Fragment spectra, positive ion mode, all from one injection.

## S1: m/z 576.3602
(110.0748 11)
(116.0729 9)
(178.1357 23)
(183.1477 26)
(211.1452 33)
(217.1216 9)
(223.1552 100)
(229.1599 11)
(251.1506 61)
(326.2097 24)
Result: Ion C28H46N7O6+, likely [M+H]+ of C28H45N7O6; structure open. Class: Polypeptides. Estimated probability 0.93. Observed at 157 s.
Assigned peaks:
- m/z 229.1599 C16H21O+
- m/z 211.1452 C11H19N2O2+
Possible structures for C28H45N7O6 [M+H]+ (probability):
- CC(C)CC(NC(=O)C1CCCN1C(=O)C(CC(C)C)NC(=O)C(N)Cc1cnc[nH]1)C(=O)N1CCCC1C(=O)O, p=30%
- CCC(C)C(NC(=O)C(N)Cc1cnc[nH]1)C(=O)N1CCCC1C(=O)NC(CC(C)C)C(=O)N1CCCC1C(=O)O (in silico), p=3%
- other, p=67%

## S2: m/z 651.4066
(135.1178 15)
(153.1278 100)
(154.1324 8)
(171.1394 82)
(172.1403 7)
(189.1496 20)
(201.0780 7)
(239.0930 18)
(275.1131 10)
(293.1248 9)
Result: Composition C32H59O13+; not identified further. Class: Fatty Acyls. Estimated probability 1.00. Observed at 293 s.
Assigned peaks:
- m/z 293.1248 C12H21O8+
- m/z 275.1131 C12H19O7+
- m/z 239.0930 C12H15O5+
- m/z 201.0780 C9H13O5+
- m/z 189.1496 C10H21O3+
- m/z 171.1394 C10H19O2+
- m/z 153.1278 C10H17O+
- m/z 135.1178 C10H15+

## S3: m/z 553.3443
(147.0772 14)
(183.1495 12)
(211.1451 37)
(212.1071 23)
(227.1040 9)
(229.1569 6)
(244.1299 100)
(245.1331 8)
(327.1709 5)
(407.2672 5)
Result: Ion C26H45N6O7+, likely [M+H]+ of C26H44N6O7; structure open. Estimated probability 0.92. Observed at 126 s.
Assigned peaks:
- m/z 407.2672 C21H35N4O4+
- m/z 244.1299 C10H18N3O4+
- m/z 212.1071 C14H14NO+
- m/z 211.1451 C11H19N2O2+
- m/z 183.1495 C10H19N2O+
- m/z 147.0772 C5H11N2O3+
Possible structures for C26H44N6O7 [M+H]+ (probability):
- CC(C)CC(N)C(=O)N1CCCC1C(=O)NC(C(=O)N1CCCC1C(=O)NC(CCC(N)=O)C(=O)O)C(C)C, p=51%
- CCC(C)C(N)C(=O)N1CCCC1C(=O)NC(C(=O)N1CCCC1C(=O)NC(CCC(N)=O)C(=O)O)C(C)C (in silico), p=4%
- other, p=45%

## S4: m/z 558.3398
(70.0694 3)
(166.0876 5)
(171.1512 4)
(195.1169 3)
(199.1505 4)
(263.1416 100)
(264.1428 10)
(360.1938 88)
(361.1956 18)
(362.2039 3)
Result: Composition C28H44N7O5+; not identified further. Another ion of the same compound would help confirm this. Estimated probability 0.91. Observed at 163 s.
Assigned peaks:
- m/z 360.1938 C19H26N3O4+
- m/z 166.0876 C9H12NO2+

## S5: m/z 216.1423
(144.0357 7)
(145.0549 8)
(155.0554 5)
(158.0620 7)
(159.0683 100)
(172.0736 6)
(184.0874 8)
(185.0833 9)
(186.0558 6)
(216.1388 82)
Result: Ion C14H18NO+, likely [M+H]+ of C14H17NO; structure open. Class: Quinolines and derivatives. Estimated probability 0.95. Observed at 193 s.
Assigned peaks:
- m/z 216.1388 C14H18NO+ (precursor)
- m/z 172.0736 C11H10NO+ loss of C3H8

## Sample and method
Species: Pseudomonas aeruginosa
Instrument: microTOF LC
Preparation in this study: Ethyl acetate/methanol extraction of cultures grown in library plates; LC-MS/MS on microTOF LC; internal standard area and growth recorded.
Run details: extract: ethyl acetate/methanol; genotype: transposon insertion mutant from library; strain: PA14
Dataset: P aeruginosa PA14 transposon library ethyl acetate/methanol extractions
